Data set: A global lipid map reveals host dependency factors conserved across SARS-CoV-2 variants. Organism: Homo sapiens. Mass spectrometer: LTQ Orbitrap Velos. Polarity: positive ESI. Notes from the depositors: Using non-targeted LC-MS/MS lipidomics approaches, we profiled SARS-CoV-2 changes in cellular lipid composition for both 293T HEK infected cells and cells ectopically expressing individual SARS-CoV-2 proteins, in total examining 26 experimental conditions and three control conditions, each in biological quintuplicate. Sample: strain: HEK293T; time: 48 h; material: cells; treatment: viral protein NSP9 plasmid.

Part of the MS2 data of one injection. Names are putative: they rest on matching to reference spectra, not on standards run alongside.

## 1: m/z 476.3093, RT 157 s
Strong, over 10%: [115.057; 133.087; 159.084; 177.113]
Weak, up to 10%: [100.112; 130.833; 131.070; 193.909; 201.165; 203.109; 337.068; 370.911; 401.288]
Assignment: Best structure, with high confidence: decaethylene glycol, OCCOCCOCCOCCOCCOCCOCCOCCOCCOCCO (C20H42O11, [M+NH4]+). Class: Organooxygen compounds.
Ranked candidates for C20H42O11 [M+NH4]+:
- decaethylene glycol, OCCOCCOCCOCCOCCOCCOCCOCCOCCOCCO: 0.90
- not listed: 0.10
Annotated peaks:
- 133.087 C6H13O3+ from *CCOCCOCCO
- 177.113 C8H17O4+ from *CCOCCOCCOCCO

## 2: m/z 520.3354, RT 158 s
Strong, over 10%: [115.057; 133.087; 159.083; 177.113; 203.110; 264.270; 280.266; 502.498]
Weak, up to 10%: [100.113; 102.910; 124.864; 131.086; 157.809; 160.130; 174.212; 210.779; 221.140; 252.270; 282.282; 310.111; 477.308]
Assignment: The ion is C22H50NO12+. Class: Organooxygen compounds.
Annotated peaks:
- 133.087 C6H13O3+
- 177.113 C8H17O4+
- 221.140 C10H21O5+
- 252.270 C17H34N+
- 264.270 C18H34N+

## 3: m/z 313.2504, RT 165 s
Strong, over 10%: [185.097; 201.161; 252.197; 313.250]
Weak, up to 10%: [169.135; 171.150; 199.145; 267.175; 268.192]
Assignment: Formula only (level 4): C17H32N2O3, [M+H]+.
Annotated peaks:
- 169.135 C9H17N2O+
- 201.161 C10H21N2O2+
- 252.197 C15H26NO2+ loss of C2H7NO
- 268.192 C15H26NO3+ loss of C2H7N
- 313.250 precursor

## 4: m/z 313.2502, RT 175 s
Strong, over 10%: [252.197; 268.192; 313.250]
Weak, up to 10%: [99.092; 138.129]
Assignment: Formula only (level 4): C17H32N2O3, [M+H]+.
Annotated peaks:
- 138.129 C9H16N+
- 252.197 C15H26NO2+ loss of C2H7NO
- 268.192 C15H26NO3+ loss of C2H7N
- 313.250 precursor

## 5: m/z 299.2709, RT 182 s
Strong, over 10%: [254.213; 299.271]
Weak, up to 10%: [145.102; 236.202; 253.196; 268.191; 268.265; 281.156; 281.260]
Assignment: Likely formula C17H34N2O2 ([M+H]+, ion C17H35N2O2+).
Annotated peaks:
- 254.213 C15H28NO2+ loss of C2H7N
- 299.271 precursor

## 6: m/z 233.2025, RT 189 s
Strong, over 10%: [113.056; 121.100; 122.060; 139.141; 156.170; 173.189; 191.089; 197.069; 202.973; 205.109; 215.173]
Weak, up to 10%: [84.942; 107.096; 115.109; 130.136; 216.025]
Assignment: Unknown.

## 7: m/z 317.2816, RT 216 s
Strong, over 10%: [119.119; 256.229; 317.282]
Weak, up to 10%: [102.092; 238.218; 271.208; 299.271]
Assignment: Likely formula C17H36N2O3 ([M+H]+, ion C17H37N2O3+).
Ranked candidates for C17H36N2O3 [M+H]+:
- O=C(CCCCCCCCCCCO)NCCCNCCO (in silico): 0.08
- CCCCCCCCCC(O)CC(=O)NCCCNCCO (in silico): 0.07
- not listed: 0.85
Annotated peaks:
- 119.119 C5H15N2O+
- 238.218 C15H28NO+ loss of C2H9NO2
- 256.229 C15H30NO2+ loss of C2H7NO
- 299.271 C17H35N2O2+ loss of H2O
- 317.282 precursor

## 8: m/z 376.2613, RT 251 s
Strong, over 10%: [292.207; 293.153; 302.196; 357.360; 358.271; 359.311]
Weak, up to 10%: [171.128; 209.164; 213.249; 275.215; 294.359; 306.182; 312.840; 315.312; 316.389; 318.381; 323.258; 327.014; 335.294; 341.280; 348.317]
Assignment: Unknown.

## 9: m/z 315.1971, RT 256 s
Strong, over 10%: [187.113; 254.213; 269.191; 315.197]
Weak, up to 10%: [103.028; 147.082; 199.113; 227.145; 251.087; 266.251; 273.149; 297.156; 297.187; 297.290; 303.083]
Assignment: Formula C20H26O3, ion [M+H]+. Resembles 1,4a-dimethyl-9-oxo-7-propan-2-yl-3,4,10,10a-tetrahydro-2H-phenanthrene-1-carboxylic acid (CC(C)c1ccc2c(c1)C(=O)CC1C(C)(C(=O)O)CCCC21C) but not peak for peak; possibly an isomer.
Annotated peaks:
- 147.082 C10H11O+
- 187.113 C13H15O+
- 199.113 C14H15O+
- 269.191 C19H25O+ loss of CH2O2
- 273.149 C17H21O3+ loss of C3H6
- 315.197 precursor

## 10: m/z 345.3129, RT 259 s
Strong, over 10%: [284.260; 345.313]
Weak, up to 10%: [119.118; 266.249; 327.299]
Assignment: Ion formula probably C19H41N2O3+.
Ranked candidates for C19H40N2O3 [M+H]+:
- C[N+](C)([O-])CCCNC(=O)CCCCCCCCCCCCCO (in silico): 0.13
- not listed: 0.87
Annotated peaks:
- 284.260 C17H34NO2+ loss of C2H7NO
- 345.313 precursor

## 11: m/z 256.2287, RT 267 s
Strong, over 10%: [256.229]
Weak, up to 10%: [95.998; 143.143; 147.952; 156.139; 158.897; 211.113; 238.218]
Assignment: The ion is C15H30NO2+.
Annotated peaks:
- 143.143 C9H19O+
- 156.139 C9H18NO+
- 238.218 C15H28NO+ loss of H2O
- 256.229 precursor

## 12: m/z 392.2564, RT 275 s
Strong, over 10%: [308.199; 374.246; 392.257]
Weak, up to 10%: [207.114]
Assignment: Likely formula C21H33N3O4 ([M+H]+, ion C21H34N3O4+). Class: Benzene and substituted derivatives.
Ranked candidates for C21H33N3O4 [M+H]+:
- CC(C)(C)C(=O)Nc1cc(NC(=O)C(C)(C)C)c(O)c(NC(=O)C(C)(C)C)c1 (in silico): 0.04
- CC(C)CC(=O)Nc1cc(NC(=O)CC(C)C)c(O)c(NC(=O)CC(C)C)c1 (in silico): 0.04
- CCCCC(=O)Nc1cc(NC(=O)CCCC)c(O)c(NC(=O)CCCC)c1 (in silico): 0.03
- not listed: 0.89
Annotated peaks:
- 207.114 C11H15N2O2+
- 308.199 C16H26N3O3+ loss of C5H8O
- 374.246 C21H32N3O3+ loss of H2O
- 392.257 precursor

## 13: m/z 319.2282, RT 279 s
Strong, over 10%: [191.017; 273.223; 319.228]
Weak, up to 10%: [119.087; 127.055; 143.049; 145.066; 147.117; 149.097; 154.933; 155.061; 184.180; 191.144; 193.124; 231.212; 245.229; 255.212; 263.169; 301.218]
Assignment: Likely formula C20H30O3 ([M+H]+, ion C20H31O3+). Class: Prenol lipids.
Ranked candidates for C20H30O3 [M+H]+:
- Isosteviol, CC12CCC3C(CCC4C(C)(C(=O)O)CCCC34C)(CC1=O)C2: 0.47
- CC(C)C1=CC2=C(O)CC3C(C)(C(=O)O)CCCC3(C)C2CC1: 0.09
- Steviol, C=C1CC23CCC4C(C)(C(=O)O)CCCC4(C)C2CCC1(O)C3: 0.09
- not listed: 0.35
Annotated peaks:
- 127.055 C10H7+
- 143.049 C10H7O+
- 145.066 C10H9O+
- 147.117 C11H15+
- 149.097 C10H13O+
- 191.144 C13H19O+
- 193.124 C12H17O2+
- 231.212 C17H27+ loss of C3H4O3
- 255.212 C19H27+ loss of CH2O2 + H2O
- 273.223 C19H29O+ loss of CH2O2
- 301.218 C20H29O2+ loss of H2O
- 319.228 precursor

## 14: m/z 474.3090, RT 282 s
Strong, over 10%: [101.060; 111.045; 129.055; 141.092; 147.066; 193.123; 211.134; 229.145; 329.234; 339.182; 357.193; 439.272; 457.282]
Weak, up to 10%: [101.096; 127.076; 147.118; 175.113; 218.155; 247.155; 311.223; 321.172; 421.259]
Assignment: The ion is C24H44NO8+.
Annotated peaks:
- 101.060 C5H9O2+
- 101.096 C6H13O+
- 111.045 C6H7O2+
- 129.055 C6H9O3+
- 141.092 C8H13O2+
- 147.066 C6H11O4+
- 193.123 C12H17O2+
- 211.134 C12H19O3+
- 229.145 C12H21O4+
- 247.155 C12H23O5+
- 311.223 C18H31O4+
- 329.234 C18H33O5+
- 357.193 C18H29O7+
- 421.259 C24H37O6+ loss of 2 H2O + NH3
- 439.272 C24H39O7+ loss of H2O + NH3
- 457.282 C24H41O8+ loss of NH3

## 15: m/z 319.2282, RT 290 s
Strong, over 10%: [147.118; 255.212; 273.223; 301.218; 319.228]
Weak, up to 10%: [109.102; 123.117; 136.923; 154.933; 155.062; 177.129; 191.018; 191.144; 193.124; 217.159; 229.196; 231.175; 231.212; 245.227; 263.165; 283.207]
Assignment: Likely formula C20H30O3 ([M+H]+, ion C20H31O3+).
Ranked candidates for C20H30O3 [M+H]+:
- Isosteviol, CC12CCC3C(CCC4C(C)(C(=O)O)CCCC34C)(CC1=O)C2: 0.09
- CC12CCC3C(CCC4C(C)(C(=O)O)CCCC43C)(C1)C(=O)C2: 0.08
- Steviol, C=C1CC23CCC4C(C)(C(=O)O)CCCC4(C)C2CCC1(O)C3: 0.05
- not listed: 0.78
Annotated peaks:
- 109.102 C8H13+
- 147.118 C11H15+
- 193.124 C12H17O2+
- 231.212 C17H27+ loss of C3H4O3
- 245.227 C18H29+ loss of C2H2O3
- 255.212 C19H27+ loss of CH2O2 + H2O
- 263.165 C16H23O3+ loss of C4H8
- 273.223 C19H29O+ loss of CH2O2
- 301.218 C20H29O2+ loss of H2O
- 319.228 precursor

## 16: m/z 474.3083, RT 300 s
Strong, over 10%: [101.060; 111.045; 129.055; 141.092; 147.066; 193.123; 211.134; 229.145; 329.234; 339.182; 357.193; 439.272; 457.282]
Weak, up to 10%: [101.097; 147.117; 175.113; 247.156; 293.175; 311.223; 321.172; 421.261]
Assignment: The ion is C24H44NO8+.
Annotated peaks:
- 101.060 C5H9O2+
- 111.045 C6H7O2+
- 129.055 C6H9O3+
- 141.092 C8H13O2+
- 147.066 C6H11O4+
- 175.113 C12H15O+
- 193.123 C12H17O2+
- 211.134 C12H19O3+
- 229.145 C12H21O4+
- 247.156 C12H23O5+
- 311.223 C18H31O4+
- 329.234 C18H33O5+
- 357.193 C18H29O7+
- 421.261 C24H37O6+ loss of 2 H2O + NH3
- 439.272 C24H39O7+ loss of H2O + NH3
- 457.282 C24H41O8+ loss of NH3

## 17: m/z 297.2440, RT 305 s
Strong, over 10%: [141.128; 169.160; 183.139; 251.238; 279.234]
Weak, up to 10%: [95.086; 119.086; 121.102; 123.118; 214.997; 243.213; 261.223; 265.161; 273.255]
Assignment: The ion is C18H33O3+.
Annotated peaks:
- 95.086 C7H11+
- 121.102 C9H13+
- 123.118 C9H15+
- 141.128 C9H17O+
- 169.160 C11H21O+
- 183.139 C11H19O2+
- 251.238 C17H31O+ loss of CH2O2
- 261.223 C18H29O+ loss of 2 H2O
- 279.234 C18H31O2+ loss of H2O

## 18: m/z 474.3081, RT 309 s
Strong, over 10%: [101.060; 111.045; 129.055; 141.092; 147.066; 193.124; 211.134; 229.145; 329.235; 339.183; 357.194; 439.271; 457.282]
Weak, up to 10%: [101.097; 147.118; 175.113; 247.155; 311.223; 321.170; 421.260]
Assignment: The ion is C24H44NO8+.
Annotated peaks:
- 101.060 C5H9O2+
- 111.045 C6H7O2+
- 129.055 C6H9O3+
- 141.092 C8H13O2+
- 147.066 C6H11O4+
- 193.124 C12H17O2+
- 211.134 C12H19O3+
- 229.145 C12H21O4+
- 311.223 C18H31O4+
- 329.235 C18H33O5+
- 357.194 C18H29O7+
- 421.260 C24H37O6+ loss of 2 H2O + NH3
- 439.271 C24H39O7+ loss of H2O + NH3
- 457.282 C24H41O8+ loss of NH3

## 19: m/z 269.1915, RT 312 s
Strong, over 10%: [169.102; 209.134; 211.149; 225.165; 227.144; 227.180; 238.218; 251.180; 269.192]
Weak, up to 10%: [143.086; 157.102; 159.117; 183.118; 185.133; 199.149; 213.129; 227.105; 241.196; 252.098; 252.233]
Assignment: The ion is C19H25O+.
Annotated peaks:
- 159.117 C12H15+
- 169.102 C13H13+
- 183.118 C14H15+ loss of C5H10O
- 199.149 C15H19+ loss of C4H6O
- 209.134 C16H17+ loss of C3H8O
- 211.149 C16H19+ loss of C3H6O
- 213.129 C15H17O+ loss of C4H8
- 225.165 C17H21+ loss of C2H4O
- 227.144 C16H19O+ loss of C3H6
- 227.180 C17H23+ loss of C2H2O
- 241.196 C18H25+ loss of CO
- 251.180 C19H23+ loss of H2O
- 269.192 precursor

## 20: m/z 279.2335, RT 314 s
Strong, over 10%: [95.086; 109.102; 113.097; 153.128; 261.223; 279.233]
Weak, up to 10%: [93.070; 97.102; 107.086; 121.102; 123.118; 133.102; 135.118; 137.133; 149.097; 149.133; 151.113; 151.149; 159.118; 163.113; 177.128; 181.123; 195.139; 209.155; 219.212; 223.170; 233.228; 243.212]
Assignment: The ion is C18H31O2+.
Annotated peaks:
- 93.070 C7H9+
- 95.086 C7H11+
- 97.102 C7H13+
- 107.086 C8H11+
- 109.102 C8H13+
- 113.097 C7H13O+
- 121.102 C9H13+
- 123.118 C9H15+
- 133.102 C10H13+
- 135.118 C10H15+
- 137.133 C10H17+
- 149.097 C10H13O+
- 149.133 C11H17+
- 151.113 C10H15O+
- 151.149 C11H19+
- 153.128 C10H17O+
- 163.113 C11H15O+
- 177.128 C12H17O+
- 181.123 C11H17O2+ loss of C7H14
- 195.139 C12H19O2+ loss of C6H12
- 209.155 C13H21O2+ loss of C5H10
- 219.212 C16H27+ loss of C2H4O2
- 223.170 C14H23O2+ loss of C4H8
- 233.228 C17H29+ loss of CH2O2
- 243.212 C18H27+ loss of 2 H2O
- 261.223 C18H29O+ loss of H2O
- 279.233 precursor
